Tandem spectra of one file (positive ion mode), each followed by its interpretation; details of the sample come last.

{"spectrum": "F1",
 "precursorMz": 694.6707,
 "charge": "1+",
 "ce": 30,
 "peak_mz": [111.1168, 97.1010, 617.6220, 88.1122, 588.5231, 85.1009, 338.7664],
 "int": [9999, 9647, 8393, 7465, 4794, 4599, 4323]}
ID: Ion formula probably C44H88NO4+. It comes off at 20.8 min.
Peaks:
- m/z 617.6220 C42H81O2+
- m/z 111.1168 C8H15+
- m/z 97.1010 C7H13+
- m/z 85.1009 C6H13+

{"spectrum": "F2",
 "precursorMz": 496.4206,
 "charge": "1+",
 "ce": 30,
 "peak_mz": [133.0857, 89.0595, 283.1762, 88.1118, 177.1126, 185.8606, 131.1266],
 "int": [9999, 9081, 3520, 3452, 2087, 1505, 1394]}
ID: Ion formula C26H58NO7+; adduct and structure open. It comes off at 20.8 min.

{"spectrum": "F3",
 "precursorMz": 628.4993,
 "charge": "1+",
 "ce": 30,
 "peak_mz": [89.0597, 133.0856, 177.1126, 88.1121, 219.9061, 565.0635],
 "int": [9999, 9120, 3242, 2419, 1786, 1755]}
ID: Ion formula C32H70NO10+; adduct and structure open. Class: Organooxygen compounds. It comes off at 20.8 min.
Peaks:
- m/z 177.1126 C8H17O4+
- m/z 133.0856 C6H13O3+
- m/z 89.0597 C4H9O2+

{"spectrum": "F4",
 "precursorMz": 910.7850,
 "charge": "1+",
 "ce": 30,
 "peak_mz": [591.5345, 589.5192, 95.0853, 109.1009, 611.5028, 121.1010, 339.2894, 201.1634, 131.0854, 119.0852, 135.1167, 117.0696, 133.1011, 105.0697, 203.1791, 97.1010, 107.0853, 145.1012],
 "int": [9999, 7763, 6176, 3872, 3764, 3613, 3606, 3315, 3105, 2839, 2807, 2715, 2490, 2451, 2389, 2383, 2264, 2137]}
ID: [M+NH4]+ of TG 55:6, C58H100O6 (rule-based lipid annotation). Sum composition; the individual chains are not resolved. It comes off at 20.8 min.
Peaks:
- m/z 611.5028 C40H67O4+
- m/z 591.5345 C38H71O4+
- m/z 589.5192 C38H69O4+
- m/z 339.2894 C21H39O3+
- m/z 203.1791 C15H23+
- m/z 201.1634 C15H21+
- m/z 145.1012 C11H13+
- m/z 135.1167 C10H15+
- m/z 133.1011 C10H13+
- m/z 131.0854 C10H11+
- m/z 121.1010 C9H13+
- m/z 119.0852 C9H11+
- m/z 117.0696 C9H9+
- m/z 109.1009 C8H13+
- m/z 107.0853 C8H11+
- m/z 105.0697 C8H9+
- m/z 97.1010 C7H13+
- m/z 95.0853 C7H11+

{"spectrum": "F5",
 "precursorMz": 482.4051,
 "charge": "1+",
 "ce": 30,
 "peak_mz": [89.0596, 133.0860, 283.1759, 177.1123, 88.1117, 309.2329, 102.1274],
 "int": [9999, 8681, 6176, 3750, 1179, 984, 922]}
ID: Ion C25H56NO7+, likely [M+NH4]+ of C25H52O7; structure open. Class: Organooxygen compounds. It comes off at 20.8 min.
Candidates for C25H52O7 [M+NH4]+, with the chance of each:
- CCCCCCCCCCCCCOCCOCCOCCOCCOCCOCCO: 0.28
- CCCCCCCCCCCC(C)OCCOCCOCCOCCOCCOCCO (in silico): 0.06
- something else: 0.66

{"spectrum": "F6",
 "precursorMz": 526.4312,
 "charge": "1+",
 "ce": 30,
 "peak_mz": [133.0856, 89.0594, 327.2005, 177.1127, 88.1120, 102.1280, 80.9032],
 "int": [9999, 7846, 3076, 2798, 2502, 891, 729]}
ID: Ion formula C27H60NO8+; adduct and structure open. Class: Organooxygen compounds. It comes off at 20.8 min.
Peaks:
- m/z 327.2005 C14H31O8+

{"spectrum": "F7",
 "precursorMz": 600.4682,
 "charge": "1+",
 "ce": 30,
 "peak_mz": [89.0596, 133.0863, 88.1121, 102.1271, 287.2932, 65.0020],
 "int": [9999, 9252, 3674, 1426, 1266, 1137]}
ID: Ion formula C30H66NO10+; adduct and structure open. Class: Organooxygen compounds. It comes off at 20.8 min.
Peaks:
- m/z 287.2932 C18H39O2+
- m/z 133.0863 C6H13O3+
- m/z 89.0596 C4H9O2+
- m/z 65.0020 C4HO+

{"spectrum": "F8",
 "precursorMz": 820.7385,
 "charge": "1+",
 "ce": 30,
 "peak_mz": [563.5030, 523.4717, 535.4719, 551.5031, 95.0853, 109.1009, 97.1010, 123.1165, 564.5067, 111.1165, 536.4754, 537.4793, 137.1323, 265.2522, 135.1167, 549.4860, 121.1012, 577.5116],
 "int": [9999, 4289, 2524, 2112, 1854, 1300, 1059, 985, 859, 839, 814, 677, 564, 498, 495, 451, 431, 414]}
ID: Ion formula probably C51H98NO6+. It comes off at 20.9 min.
Peaks:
- m/z 563.5030 C36H67O4+
- m/z 551.5031 C35H67O4+
- m/z 549.4860 C35H65O4+
- m/z 535.4719 C34H63O4+
- m/z 523.4717 C33H63O4+
- m/z 265.2522 C18H33O+
- m/z 137.1323 C10H17+
- m/z 135.1167 C10H15+
- m/z 123.1165 C9H15+
- m/z 121.1012 C9H13+
- m/z 111.1165 C8H15+
- m/z 109.1009 C8H13+
- m/z 97.1010 C7H13+
- m/z 95.0853 C7H11+

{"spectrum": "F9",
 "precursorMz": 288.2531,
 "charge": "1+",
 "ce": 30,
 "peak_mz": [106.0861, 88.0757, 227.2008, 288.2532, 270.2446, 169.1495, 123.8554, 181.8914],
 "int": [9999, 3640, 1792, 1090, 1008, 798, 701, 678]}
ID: Lauryl diethanolamide, CCCCCCCCCCCC(=O)N(CCO)CCO or a close isomer (C16H33NO3, [M+H]+). Class: Fatty Acyls. It comes off at 20.9 min.
Peaks:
- m/z 288.2532 C16H34NO3+ precursor
- m/z 227.2008 C14H27O2+
- m/z 106.0861 C4H12NO2+
- m/z 88.0757 C4H10NO+
Candidates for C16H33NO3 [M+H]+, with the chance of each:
- Lauryl diethanolamide, CCCCCCCCCCCC(=O)N(CCO)CCO: 0.16
- something else: 0.84

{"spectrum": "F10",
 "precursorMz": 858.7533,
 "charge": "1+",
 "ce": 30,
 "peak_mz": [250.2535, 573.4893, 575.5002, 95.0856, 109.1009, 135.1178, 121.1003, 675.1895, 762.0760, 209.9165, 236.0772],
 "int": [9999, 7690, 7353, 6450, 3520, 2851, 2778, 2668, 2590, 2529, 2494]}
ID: Level 3: TG 51:4 | C54H96O6 | [M+NH4]+. It comes off at 20.9 min.
Peaks:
- m/z 250.2535 C17H32N+
- m/z 121.1003 C9H13+
- m/z 109.1009 C8H13+
- m/z 95.0856 C7H11+

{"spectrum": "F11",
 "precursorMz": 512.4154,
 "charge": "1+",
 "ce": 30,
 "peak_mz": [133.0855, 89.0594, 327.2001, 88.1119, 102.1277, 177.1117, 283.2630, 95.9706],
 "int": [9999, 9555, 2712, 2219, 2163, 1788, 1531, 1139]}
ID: Ion formula C26H58NO8+; adduct and structure open. Class: Organooxygen compounds. It comes off at 20.9 min.
Peaks:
- m/z 327.2001 C14H31O8+
- m/z 177.1117 C8H17O4+
- m/z 133.0855 C6H13O3+
- m/z 89.0594 C4H9O2+

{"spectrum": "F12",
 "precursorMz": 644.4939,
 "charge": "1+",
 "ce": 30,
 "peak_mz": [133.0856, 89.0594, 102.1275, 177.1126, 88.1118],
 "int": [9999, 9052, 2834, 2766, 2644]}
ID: Ion formula C32H70NO11+; adduct and structure open. Class: Organooxygen compounds. It comes off at 20.9 min.
Peaks:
- m/z 177.1126 C8H17O4+
- m/z 133.0856 C6H13O3+
- m/z 89.0594 C4H9O2+

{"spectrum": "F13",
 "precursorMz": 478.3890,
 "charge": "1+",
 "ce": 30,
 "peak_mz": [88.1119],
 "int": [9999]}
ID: Ion formula C29H52NO4+; adduct and structure open. Class: Steroids and steroid derivatives. It comes off at 20.9 min.
Peaks:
- m/z 88.1119 C5H14N+

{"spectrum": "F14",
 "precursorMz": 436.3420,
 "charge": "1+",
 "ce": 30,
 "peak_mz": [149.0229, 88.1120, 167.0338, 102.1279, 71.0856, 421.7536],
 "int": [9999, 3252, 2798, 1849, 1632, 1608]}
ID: Ion formula C26H46NO4+; adduct and structure open. Class: Benzene and substituted derivatives. It comes off at 20.9 min.
Peaks:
- m/z 167.0338 C8H7O4+
- m/z 149.0229 C8H5O3+
- m/z 71.0856 C5H11+

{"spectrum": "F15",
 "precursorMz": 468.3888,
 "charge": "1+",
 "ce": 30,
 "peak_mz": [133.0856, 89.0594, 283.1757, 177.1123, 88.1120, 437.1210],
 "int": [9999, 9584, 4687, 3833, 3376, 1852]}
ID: Ion formula C24H54NO7+; adduct and structure open. Class: Organooxygen compounds. It comes off at 20.9 min.
Peaks:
- m/z 283.1757 C12H27O7+

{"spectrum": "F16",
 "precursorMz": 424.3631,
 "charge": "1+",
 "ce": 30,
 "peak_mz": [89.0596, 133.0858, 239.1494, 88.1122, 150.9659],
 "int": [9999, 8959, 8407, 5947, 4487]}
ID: Ion formula C22H50NO6+; adduct and structure open. Class: Organooxygen compounds. It comes off at 20.9 min.
Peaks:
- m/z 239.1494 C10H23O6+

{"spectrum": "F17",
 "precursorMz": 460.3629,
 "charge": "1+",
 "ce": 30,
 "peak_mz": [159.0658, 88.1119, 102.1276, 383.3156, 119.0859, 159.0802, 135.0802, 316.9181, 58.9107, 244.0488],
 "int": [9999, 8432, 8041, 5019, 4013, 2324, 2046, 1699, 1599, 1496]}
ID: Ion formula C25H50NO6+; adduct and structure open. It comes off at 20.9 min.
Peaks:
- m/z 383.3156 C23H43O4+
- m/z 159.0802 C11H11O+
- m/z 159.0658 C7H11O4+
- m/z 135.0802 C9H11O+
- m/z 119.0859 C9H11+

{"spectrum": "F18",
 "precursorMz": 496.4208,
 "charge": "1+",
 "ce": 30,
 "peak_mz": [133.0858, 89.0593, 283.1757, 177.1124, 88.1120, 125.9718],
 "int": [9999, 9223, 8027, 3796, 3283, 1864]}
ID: Ion formula C26H58NO7+; adduct and structure open. Class: Organooxygen compounds. It comes off at 20.9 min.
Peaks:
- m/z 283.1757 C12H27O7+

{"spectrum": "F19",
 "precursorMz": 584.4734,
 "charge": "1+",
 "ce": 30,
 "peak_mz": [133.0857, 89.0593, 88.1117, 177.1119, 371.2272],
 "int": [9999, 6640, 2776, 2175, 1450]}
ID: Ion formula C30H66NO9+; adduct and structure open. Class: Organooxygen compounds. It comes off at 20.9 min.
Peaks:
- m/z 371.2272 C16H35O9+
- m/z 177.1119 C8H17O4+
- m/z 133.0857 C6H13O3+
- m/z 89.0593 C4H9O2+

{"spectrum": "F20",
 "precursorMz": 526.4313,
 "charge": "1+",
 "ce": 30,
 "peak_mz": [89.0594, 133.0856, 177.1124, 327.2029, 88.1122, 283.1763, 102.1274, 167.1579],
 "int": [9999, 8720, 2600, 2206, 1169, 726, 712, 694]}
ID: Ion C27H60NO8+, likely [M+NH4]+ of C27H56O8; structure open. Class: Organooxygen compounds. It comes off at 20.9 min.
Candidates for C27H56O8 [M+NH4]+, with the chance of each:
- CCCCCCCCCCCCCOCCOCCOCCOCCOCCOCCOCCO: 0.19
- CCCCCCCCCCCC(C)OCCOCCOCCOCCOCCOCCOCCO (in silico): 0.10
- something else: 0.71

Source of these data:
Source: Caenorhabditis elegans
Acquired on: Thermo Orbitrap ID-X Tribrid
Method: positive mode lipidomics, C18
Medium: NGM plates with OP50, 51 mM NaCl
Material: whole worms (day 1 adults)
Genotype: osm-8(dr170) mutant
Time: day 1 adult
Sample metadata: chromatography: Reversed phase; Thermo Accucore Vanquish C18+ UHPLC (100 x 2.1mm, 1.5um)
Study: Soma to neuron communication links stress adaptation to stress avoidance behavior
